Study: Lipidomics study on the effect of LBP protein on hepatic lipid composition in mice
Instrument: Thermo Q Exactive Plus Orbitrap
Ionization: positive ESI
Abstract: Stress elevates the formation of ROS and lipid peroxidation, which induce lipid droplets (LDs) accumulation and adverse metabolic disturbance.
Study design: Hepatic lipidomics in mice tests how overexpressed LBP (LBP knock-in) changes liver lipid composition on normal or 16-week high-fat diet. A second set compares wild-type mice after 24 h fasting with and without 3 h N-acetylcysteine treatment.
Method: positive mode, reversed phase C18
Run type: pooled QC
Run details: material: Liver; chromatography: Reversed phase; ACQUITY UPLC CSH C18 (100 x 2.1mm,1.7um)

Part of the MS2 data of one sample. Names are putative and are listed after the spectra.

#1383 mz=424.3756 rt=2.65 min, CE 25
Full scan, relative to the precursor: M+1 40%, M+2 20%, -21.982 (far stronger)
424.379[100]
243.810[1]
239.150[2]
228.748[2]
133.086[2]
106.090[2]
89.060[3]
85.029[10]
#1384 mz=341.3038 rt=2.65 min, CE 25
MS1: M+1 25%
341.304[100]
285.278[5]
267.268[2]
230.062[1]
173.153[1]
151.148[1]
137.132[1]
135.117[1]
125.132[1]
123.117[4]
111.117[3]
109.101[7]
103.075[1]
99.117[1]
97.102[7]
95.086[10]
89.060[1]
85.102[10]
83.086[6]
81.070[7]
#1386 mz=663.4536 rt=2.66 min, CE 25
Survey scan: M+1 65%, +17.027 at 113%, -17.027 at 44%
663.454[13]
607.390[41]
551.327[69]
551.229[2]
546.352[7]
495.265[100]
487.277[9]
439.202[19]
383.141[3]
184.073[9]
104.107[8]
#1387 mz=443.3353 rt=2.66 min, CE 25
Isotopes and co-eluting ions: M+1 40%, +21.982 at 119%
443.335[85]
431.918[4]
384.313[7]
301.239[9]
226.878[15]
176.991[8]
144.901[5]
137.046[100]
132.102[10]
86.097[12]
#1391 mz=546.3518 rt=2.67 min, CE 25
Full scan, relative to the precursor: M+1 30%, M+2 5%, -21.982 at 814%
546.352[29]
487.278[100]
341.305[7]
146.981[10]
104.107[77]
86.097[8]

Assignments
1383 (424.3756): Ion formula C24H51NNaO3+; adduct and structure open. Another ion of the same compound would help confirm this.
Peaks: m/z 424.379 C24H51NNaO3+ precursor | m/z 85.029 C4H5O2+
1384 (341.3038): Ion formula C21H41O3+; adduct and structure open. Class: Glycerolipids. Estimated probability 1.00.
Peaks: m/z 341.304 C21H41O3+ precursor | m/z 285.278 C18H37O2+ loss of C3H4O | m/z 267.268 C18H35O+ loss of C3H6O2 | m/z 151.148 C11H19+ loss of C10H22O3 | m/z 137.132 C10H17+ | m/z 135.117 C10H15+ | m/z 125.132 C9H17+ | m/z 123.117 C9H15+ | m/z 111.117 C8H15+ | m/z 109.101 C8H13+ | m/z 103.075 C5H11O2+ | m/z 99.117 C7H15+ | m/z 97.102 C7H13+ | m/z 95.086 C7H11+ | m/z 85.102 C6H13+ | m/z 83.086 C6H11+ | m/z 81.070 C6H9+
1386 (663.4536): Level 2: Tris(2,4-di-tert-butylphenyl)phosphate | C42H63O4P | [M+H]+ | CC(C)(C)c1ccc(OP(=O)(Oc2ccc(C(C)(C)C)cc2C(C)(C)C)Oc2ccc(C(C)(C)C)cc2C(C)(C)C)c(C(C)(C)C)c1. (Organic acids and derivatives > Organic phosphoric acids and derivatives).
Peaks: m/z 663.454 C42H64O4P+ precursor | m/z 607.390 C38H56O4P+ loss of C4H8 | m/z 551.327 C34H48O4P+ loss of C8H16 | m/z 495.265 C30H40O4P+ loss of C12H24 | m/z 383.141 C22H24O4P+
1387 (443.3353): Unassigned.
1391 (546.3518): [M+Na]+ of LPC 18:0, C26H54NO7P; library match, given at the level the spectrum supports. Class: lysophosphatidylcholine.
Peaks: m/z 546.352 C26H54NNaO7P+ precursor | m/z 487.278 C23H45NaO7P+ loss of C3H9N | m/z 341.305 C21H41O3+ | m/z 146.981 C2H5NaO4P+ | m/z 104.107 C5H14NO+
